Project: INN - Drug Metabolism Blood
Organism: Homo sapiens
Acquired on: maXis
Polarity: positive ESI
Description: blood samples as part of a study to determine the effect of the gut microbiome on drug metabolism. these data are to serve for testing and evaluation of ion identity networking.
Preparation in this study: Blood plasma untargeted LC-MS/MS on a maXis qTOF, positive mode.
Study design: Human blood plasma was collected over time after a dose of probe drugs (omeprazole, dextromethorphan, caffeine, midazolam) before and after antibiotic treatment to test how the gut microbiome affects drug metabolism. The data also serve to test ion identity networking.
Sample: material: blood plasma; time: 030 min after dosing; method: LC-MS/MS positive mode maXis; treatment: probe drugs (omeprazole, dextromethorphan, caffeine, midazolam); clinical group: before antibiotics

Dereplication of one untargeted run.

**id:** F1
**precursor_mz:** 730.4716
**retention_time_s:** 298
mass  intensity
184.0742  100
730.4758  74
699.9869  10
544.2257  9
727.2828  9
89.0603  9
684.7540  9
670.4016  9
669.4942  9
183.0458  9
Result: Not annotated.

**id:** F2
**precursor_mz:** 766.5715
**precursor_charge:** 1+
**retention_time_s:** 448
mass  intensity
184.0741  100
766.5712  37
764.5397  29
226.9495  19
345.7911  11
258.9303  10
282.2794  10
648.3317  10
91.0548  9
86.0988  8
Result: Level 3: PC O-36:5 | C44H80NO7P | [M+H]+.
Annotated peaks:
- 91.0548 C7H7+
- 282.2794 C18H36NO+
- 766.5712 C44H81NO7P+ precursor
